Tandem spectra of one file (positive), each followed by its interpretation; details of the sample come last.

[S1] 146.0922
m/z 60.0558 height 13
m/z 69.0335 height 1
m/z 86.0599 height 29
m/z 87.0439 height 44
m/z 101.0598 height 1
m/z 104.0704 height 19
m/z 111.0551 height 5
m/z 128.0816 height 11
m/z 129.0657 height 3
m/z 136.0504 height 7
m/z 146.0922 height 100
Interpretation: Level 2: 4-guanidinobutanoic acid | C5H11N3O2 | [M+H]+ | NC(N)=NCCCC(=O)O. Belongs to Carboxylic acids and derivatives. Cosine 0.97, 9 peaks. Eluted at 2.7 min.
Assigned peaks: 69.0335 C4H5O+ loss of CH7N3O; 86.0599 C4H8NO+ loss of CH4N2O; 87.0439 C4H7O2+ loss of CH5N3; 104.0704 C4H10NO2+ loss of CH2N2; 111.0551 C5H7N2O+ loss of H2O + NH3; 128.0816 C5H10N3O+ loss of H2O; 129.0657 C5H9N2O2+ loss of NH3; 146.0922 precursor

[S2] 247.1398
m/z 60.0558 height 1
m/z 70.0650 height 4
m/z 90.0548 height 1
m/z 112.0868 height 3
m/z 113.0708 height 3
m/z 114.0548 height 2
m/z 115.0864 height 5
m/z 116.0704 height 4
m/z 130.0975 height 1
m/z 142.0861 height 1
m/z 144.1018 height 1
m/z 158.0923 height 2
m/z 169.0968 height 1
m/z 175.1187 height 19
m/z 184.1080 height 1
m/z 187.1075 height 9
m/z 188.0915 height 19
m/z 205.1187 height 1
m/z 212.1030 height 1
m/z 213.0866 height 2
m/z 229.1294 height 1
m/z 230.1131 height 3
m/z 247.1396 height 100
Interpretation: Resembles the [M+H]+ spectrum of a known compound (CCC(=O)NC(CCCN=C(N)N)C(=O)O, m/z 231.1452); the precursor differs by +O. (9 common, 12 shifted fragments) That gives C9H18N4O4 ([M+H]+). Reads as an extra oxygen (hydroxylated or oxidized form). Treat the relationship as a lead only. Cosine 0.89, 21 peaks. Eluted at 2.7 min.
Assigned peaks: 70.0650 C4H8N+; 90.0548 C3H8NO2+; 112.0868 C5H10N3+; 113.0708 C5H9N2O+; 115.0864 C5H11N2O+; 116.0704 C5H10NO2+; 130.0975 C5H12N3O+; 142.0861 C7H12NO2+; 144.1018 C7H14NO2+; 158.0923 C6H12N3O2+ loss of C3H7NO2; 169.0968 C8H13N2O2+ loss of CH6N2O2; 175.1187 C6H15N4O2+ loss of C3H4O2; 184.1080 C8H14N3O2+ loss of CH5NO2; 187.1075 C8H15N2O3+ loss of CH4N2O; 188.0915 C8H14NO4+ loss of CH5N3; 205.1187 C8H17N2O4+ loss of CH2N2; 212.1030 C9H14N3O3+ loss of H2O + NH3; 229.1294 C9H17N4O3+ loss of H2O; 230.1131 C9H16N3O4+ loss of NH3; 247.1396 precursor

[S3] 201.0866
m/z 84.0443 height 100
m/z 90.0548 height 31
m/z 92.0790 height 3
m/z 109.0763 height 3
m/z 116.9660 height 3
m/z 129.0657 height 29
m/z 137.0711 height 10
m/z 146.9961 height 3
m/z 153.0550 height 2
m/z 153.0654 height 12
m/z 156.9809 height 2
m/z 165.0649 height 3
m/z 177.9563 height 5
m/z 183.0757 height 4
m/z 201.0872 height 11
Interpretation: Composition C8H13N2O4+; not identified further. Likely class: Carboxylic acids and derivatives. Estimated probability 0.99. Eluted at 2.8 min.
Assigned peaks: 84.0443 C4H6NO+; 90.0548 C3H8NO2+; 129.0657 C5H9N2O2+ loss of C3H4O2; 137.0711 C7H9N2O+ loss of CH2O2 + H2O; 153.0654 C7H9N2O2+ loss of CH4O2; 201.0872 precursor
Chance of each structure for C8H14N2O5 [M+H-H2O]+: 0.19 r-glutamyl alanine, CC(NC(=O)C(N)CCC(=O)O)C(=O)O; 0.81 other

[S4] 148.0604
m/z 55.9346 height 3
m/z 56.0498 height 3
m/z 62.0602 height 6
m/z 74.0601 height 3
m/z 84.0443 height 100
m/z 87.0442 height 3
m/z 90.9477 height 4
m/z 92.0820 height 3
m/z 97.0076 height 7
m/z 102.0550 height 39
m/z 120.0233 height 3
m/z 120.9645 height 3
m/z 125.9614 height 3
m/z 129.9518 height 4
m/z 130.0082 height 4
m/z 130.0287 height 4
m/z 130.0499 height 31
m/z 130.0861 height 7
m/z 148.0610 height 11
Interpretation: [M+H]+, C5H9NO4, NC(CCC(=O)O)C(=O)O, glutamic acid [level 2]. Belongs to Organic acids and derivatives / Carboxylic acids and derivatives. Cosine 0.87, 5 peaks. Eluted at 2.8 min.
Assigned peaks: 56.0498 C3H6N+ loss of C2H4O4; 84.0443 C4H6NO+ loss of CH2O2 + H2O; 102.0550 C4H8NO2+ loss of CH2O2; 130.0499 C5H8NO3+ loss of H2O; 148.0610 precursor

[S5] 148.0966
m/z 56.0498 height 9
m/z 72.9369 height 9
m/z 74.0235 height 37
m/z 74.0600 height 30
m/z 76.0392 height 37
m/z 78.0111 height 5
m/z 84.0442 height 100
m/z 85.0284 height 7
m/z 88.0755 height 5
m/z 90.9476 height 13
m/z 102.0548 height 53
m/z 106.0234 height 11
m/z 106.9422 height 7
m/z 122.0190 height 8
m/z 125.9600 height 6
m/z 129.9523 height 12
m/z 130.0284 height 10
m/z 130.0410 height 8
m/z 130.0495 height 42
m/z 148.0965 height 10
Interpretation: Composition C6H14NO3+; not identified further. Likely class: Carboxylic acids and derivatives. Estimated probability 1.00. Eluted at 2.7 min.
Assigned peaks: 56.0498 C3H6N+ loss of C3H8O3; 74.0235 C2H4NO2+ loss of C4H10O; 74.0600 C3H8NO+ loss of C3H6O2; 76.0392 C2H6NO2+ loss of C4H8O; 84.0442 C4H6NO+ loss of C2H8O2; 85.0284 C4H5O2+ loss of C2H9NO; 88.0755 C4H10NO+ loss of C2H4O2; 102.0548 C4H8NO2+ loss of C2H6O; 148.0965 precursor

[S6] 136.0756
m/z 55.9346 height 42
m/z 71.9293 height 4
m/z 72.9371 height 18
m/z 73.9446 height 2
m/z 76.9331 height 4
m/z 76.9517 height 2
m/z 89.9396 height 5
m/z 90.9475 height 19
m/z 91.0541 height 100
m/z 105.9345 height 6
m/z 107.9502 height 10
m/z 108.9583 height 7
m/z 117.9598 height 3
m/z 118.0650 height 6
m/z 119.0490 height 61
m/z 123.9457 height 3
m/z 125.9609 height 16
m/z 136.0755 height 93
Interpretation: Composition C8H10NO+; not identified further. Estimated probability 1.00. Eluted at 4.4 min.
Assigned peaks: 91.0541 C7H7+ loss of CH3NO; 118.0650 C8H8N+ loss of H2O; 119.0490 C8H7O+ loss of NH3; 136.0755 precursor

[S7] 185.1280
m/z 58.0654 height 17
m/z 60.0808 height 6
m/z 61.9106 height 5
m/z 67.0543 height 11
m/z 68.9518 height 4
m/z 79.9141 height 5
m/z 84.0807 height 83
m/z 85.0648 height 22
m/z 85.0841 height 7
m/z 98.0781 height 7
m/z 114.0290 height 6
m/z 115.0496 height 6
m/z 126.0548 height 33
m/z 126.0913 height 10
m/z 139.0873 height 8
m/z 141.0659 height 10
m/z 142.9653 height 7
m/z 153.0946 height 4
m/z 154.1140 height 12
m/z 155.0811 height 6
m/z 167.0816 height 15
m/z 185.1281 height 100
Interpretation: Ion C9H17N2O2+, likely [M+H]+ of C9H16N2O2; structure open. Estimated probability 0.92. Eluted at 2.6 min.
Assigned peaks: 58.0654 C3H8N+; 60.0808 C3H10N+; 67.0543 C5H7+; 84.0807 C5H10N+; 85.0648 C5H9O+; 115.0496 C4H7N2O2+ loss of C5H10; 126.0548 C6H8NO2+ loss of C3H9N; 126.0913 C7H12NO+ loss of C2H5NO; 139.0873 C7H11N2O+ loss of C2H6O; 141.0659 C6H9N2O2+ loss of C3H8; 155.0811 C7H11N2O2+ loss of C2H6; 185.1281 precursor

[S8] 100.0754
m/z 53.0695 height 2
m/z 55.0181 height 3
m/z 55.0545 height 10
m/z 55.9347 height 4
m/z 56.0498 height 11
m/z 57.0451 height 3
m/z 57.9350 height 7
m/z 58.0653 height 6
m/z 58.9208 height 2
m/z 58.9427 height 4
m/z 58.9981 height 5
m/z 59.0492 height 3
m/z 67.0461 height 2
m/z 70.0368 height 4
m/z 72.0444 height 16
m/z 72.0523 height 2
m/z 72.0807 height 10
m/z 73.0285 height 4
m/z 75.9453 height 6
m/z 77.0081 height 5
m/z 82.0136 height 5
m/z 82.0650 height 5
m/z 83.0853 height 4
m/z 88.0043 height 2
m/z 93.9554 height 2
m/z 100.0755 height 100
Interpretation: Composition C5H10NO+; not identified further. Estimated probability 1.00. Eluted at 4.2 min.
Assigned peaks: 55.0181 C3H3O+ loss of C2H7N; 55.0545 C4H7+ loss of CH3NO; 56.0498 C3H6N+ loss of C2H4O; 58.0653 C3H8N+ loss of C2H2O; 59.0492 C3H7O+ loss of C2H3N; 72.0444 C3H6NO+ loss of C2H4; 72.0807 C4H10N+ loss of CO; 82.0650 C5H8N+ loss of H2O; 100.0755 precursor
Chance of each structure for C5H11NO2 [M+H-H2O]+: 0.05 VALINE, CC(C)C(N)C(=O)O; 0.04 5-aminopentanoate, NCCCCC(=O)O; 0.04 2-amino-4-hydroxypentan-3-one, CC(N)C(=O)C(C)O; 0.87 other

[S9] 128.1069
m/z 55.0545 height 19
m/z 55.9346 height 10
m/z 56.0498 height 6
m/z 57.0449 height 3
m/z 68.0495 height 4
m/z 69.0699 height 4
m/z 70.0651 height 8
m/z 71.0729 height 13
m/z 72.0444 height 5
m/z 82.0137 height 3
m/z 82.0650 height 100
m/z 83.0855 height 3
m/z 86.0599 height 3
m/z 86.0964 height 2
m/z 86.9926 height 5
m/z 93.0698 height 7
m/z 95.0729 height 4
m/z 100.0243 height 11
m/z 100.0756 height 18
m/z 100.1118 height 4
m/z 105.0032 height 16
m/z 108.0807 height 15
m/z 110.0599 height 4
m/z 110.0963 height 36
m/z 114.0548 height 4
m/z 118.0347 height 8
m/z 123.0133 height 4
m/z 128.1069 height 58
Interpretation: Composition C7H14NO+; not identified further. Estimated probability 0.99. Eluted at 2.9 min.
Assigned peaks: 55.0545 C4H7+ loss of C3H7NO; 56.0498 C3H6N+ loss of C4H8O; 69.0699 C5H9+ loss of C2H5NO; 70.0651 C4H8N+ loss of C3H6O; 72.0444 C3H6NO+ loss of C4H8; 82.0650 C5H8N+ loss of C2H6O; 93.0698 C7H9+ loss of H2O + NH3; 100.0756 C5H10NO+ loss of C2H4; 110.0963 C7H12N+ loss of H2O; 128.1069 precursor
Chance of each structure for C7H13NO [M+H]+: 0.11 3-imino-5-methylhexan-2-one, CC(=O)C(=N)CC(C)C; 0.03 1-(pyrrolidin-1-yl)propan-2-one, CC(=O)CN1CCCC1; 0.86 other

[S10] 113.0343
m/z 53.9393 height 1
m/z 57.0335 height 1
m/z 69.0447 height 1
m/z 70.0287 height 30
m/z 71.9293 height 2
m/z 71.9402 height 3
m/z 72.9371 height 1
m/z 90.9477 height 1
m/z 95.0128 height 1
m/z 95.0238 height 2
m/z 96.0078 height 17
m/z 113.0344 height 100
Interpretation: [M+H]+ of Uracil (C4H4N2O2); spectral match. O=c1cc[nH]c(=O)[nH]1. (Organoheterocyclic compounds / Diazines). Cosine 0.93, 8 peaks. Eluted at 3.8 min.
Assigned peaks: 69.0447 C3H5N2+ loss of CO2; 70.0287 C3H4NO+ loss of HNCO; 95.0238 C4H3N2O+ loss of H2O; 96.0078 C4H2NO2+ loss of NH3; 113.0344 precursor

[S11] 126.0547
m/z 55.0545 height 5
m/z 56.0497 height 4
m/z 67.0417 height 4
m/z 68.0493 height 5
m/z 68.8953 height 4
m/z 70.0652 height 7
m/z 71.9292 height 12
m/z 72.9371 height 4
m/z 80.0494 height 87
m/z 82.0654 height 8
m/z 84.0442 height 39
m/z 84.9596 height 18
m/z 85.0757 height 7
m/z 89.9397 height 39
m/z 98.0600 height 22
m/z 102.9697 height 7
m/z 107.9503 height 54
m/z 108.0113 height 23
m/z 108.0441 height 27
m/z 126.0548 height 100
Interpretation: Composition C6H8NO2+; not identified further. Estimated probability 0.95. Eluted at 2.5 min.
Assigned peaks: 55.0545 C4H7+ loss of C2HNO2; 56.0497 C3H6N+ loss of C3H2O2; 68.0493 C4H6N+ loss of C2H2O2; 70.0652 C4H8N+ loss of C2O2; 80.0494 C5H6N+ loss of CH2O2; 82.0654 C5H8N+ loss of CO2; 84.0442 C4H6NO+ loss of C2H2O; 98.0600 C5H8NO+ loss of CO; 108.0441 C6H6NO+ loss of H2O; 126.0548 precursor

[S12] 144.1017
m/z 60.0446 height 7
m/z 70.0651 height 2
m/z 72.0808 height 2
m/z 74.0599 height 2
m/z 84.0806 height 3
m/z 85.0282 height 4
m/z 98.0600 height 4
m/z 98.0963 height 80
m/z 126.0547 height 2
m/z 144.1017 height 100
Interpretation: Composition C7H14NO2+; not identified further. Estimated probability 1.00. Eluted at 2.7 min.
Assigned peaks: 60.0446 C2H6NO+ loss of C5H8O; 85.0282 C4H5O2+ loss of C3H9N; 98.0600 C5H8NO+ loss of C2H6O; 98.0963 C6H12N+ loss of CH2O2; 144.1017 precursor

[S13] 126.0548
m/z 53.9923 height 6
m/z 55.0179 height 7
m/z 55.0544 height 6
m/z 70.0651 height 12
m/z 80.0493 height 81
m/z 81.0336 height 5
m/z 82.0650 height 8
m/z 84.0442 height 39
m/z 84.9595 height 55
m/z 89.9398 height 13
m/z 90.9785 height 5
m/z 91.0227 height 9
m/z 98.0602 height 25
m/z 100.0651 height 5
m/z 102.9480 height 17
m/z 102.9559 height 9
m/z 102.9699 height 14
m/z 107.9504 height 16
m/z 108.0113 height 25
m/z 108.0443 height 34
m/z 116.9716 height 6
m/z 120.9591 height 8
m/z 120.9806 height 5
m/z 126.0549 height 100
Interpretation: Composition C6H8NO2+; not identified further. Estimated probability 0.95. Eluted at 3.1 min.
Assigned peaks: 55.0179 C3H3O+ loss of C3H5NO; 55.0544 C4H7+ loss of C2HNO2; 70.0651 C4H8N+ loss of C2O2; 80.0493 C5H6N+ loss of CH2O2; 81.0336 C5H5O+ loss of CH3NO; 82.0650 C5H8N+ loss of CO2; 84.0442 C4H6NO+ loss of C2H2O; 98.0602 C5H8NO+ loss of CO; 108.0443 C6H6NO+ loss of H2O; 126.0549 precursor

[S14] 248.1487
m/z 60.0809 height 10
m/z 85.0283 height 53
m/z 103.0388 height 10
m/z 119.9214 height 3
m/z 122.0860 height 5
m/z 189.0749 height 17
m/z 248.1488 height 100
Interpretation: [M+H]+ of CAR 4:0;O, C11H21NO5 (rule-based lipid annotation). Only the carbons, unsaturation and extra oxygens of the chain are known. Eluted at 3.9 min.
Assigned peaks: 60.0809 C3H10N+; 85.0283 C4H5O2+; 103.0388 C4H7O3+; 189.0749 C8H13O5+ loss of C3H9N; 248.1488 precursor

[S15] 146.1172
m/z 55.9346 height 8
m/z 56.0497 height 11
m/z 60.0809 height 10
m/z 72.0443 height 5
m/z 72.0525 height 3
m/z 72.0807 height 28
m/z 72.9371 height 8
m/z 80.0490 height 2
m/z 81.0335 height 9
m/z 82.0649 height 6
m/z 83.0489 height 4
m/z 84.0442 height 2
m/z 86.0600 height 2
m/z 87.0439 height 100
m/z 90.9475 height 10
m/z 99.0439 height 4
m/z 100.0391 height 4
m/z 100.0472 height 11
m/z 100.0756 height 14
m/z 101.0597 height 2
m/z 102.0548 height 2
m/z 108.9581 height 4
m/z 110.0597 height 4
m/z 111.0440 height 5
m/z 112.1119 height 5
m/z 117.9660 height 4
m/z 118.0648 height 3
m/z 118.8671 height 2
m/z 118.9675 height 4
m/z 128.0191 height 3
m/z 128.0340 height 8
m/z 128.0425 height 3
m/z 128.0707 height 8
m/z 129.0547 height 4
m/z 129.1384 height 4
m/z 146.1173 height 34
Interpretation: Composition C7H16NO2+; not identified further. Estimated probability 1.00. Eluted at 2.5 min.
Assigned peaks: 56.0497 C3H6N+ loss of C4H10O2; 60.0809 C3H10N+ loss of C4H6O2; 72.0443 C3H6NO+ loss of C4H10O; 72.0807 C4H10N+ loss of C3H6O2; 82.0649 C5H8N+ loss of C2H8O2; 83.0489 C5H7O+ loss of C2H9NO; 87.0439 C4H7O2+ loss of C3H9N; 100.0756 C5H10NO+ loss of C2H6O; 146.1173 precursor

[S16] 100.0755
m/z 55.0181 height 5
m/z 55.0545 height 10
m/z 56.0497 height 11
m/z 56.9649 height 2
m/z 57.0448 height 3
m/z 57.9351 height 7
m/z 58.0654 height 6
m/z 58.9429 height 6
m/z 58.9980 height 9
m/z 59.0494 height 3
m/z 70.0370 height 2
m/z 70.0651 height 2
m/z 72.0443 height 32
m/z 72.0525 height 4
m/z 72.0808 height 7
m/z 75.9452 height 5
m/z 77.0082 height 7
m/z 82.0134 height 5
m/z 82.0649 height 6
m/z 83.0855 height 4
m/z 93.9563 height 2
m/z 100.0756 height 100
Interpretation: Composition C5H10NO+; not identified further. Estimated probability 1.00. Eluted at 3.7 min.
Assigned peaks: 55.0181 C3H3O+ loss of C2H7N; 55.0545 C4H7+ loss of CH3NO; 56.0497 C3H6N+ loss of C2H4O; 58.0654 C3H8N+ loss of C2H2O; 59.0494 C3H7O+ loss of C2H3N; 70.0651 C4H8N+ loss of CH2O; 72.0443 C3H6NO+ loss of C2H4; 72.0808 C4H10N+ loss of CO; 82.0649 C5H8N+ loss of H2O; 100.0756 precursor
Chance of each structure for C5H11NO2 [M+H-H2O]+: 0.05 VALINE, CC(C)C(N)C(=O)O; 0.04 5-aminopentanoate, NCCCCC(=O)O; 0.04 2-amino-4-hydroxypentan-3-one, CC(N)C(=O)C(C)O; 0.87 other

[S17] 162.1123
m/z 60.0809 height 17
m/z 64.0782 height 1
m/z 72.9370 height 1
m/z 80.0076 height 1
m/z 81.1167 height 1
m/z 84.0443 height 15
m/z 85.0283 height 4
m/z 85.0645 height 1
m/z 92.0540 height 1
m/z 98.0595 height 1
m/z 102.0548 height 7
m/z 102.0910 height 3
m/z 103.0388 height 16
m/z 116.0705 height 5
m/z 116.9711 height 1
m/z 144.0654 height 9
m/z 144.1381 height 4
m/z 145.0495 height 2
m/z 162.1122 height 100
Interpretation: Composition C7H16NO3+; not identified further. Estimated probability 1.00. Eluted at 2.6 min.
Assigned peaks: 60.0809 C3H10N+; 84.0443 C4H6NO+ loss of C3H10O2; 85.0283 C4H5O2+ loss of C3H11NO; 85.0645 C5H9O+ loss of C2H7NO2; 98.0595 C5H8NO+ loss of C2H8O2; 102.0548 C4H8NO2+ loss of C3H8O; 102.0910 C5H12NO+ loss of C2H4O2; 103.0388 C4H7O3+ loss of C3H9N; 116.0705 C5H10NO2+ loss of C2H6O; 162.1122 precursor

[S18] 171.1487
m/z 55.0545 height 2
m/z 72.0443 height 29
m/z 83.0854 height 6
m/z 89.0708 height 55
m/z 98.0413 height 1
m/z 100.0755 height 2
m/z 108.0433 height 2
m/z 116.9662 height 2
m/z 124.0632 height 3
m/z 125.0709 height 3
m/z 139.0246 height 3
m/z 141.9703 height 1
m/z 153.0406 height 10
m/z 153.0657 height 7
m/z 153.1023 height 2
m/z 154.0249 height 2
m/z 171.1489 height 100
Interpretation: Ion C9H19N2O+, likely [M+H]+ of C9H18N2O; structure open. Estimated probability 0.94. Eluted at 3.9 min.
Assigned peaks: 72.0443 C3H6NO+ loss of C6H13N; 83.0854 C6H11+ loss of C3H8N2O; 89.0708 C3H9N2O+ loss of C6H10; 171.1489 precursor
Chance of each structure for C9H18N2O [M+H]+: 0.35 3-Cyclohexyl-1,1-dimethylurea, CN(C)C(=O)NC1CCCCC1; 0.65 other

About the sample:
Organism: Homo sapiens
This injection: method: LC-MS/MS positive, data-dependent MS2 setting IE2; material: cord serum
Study: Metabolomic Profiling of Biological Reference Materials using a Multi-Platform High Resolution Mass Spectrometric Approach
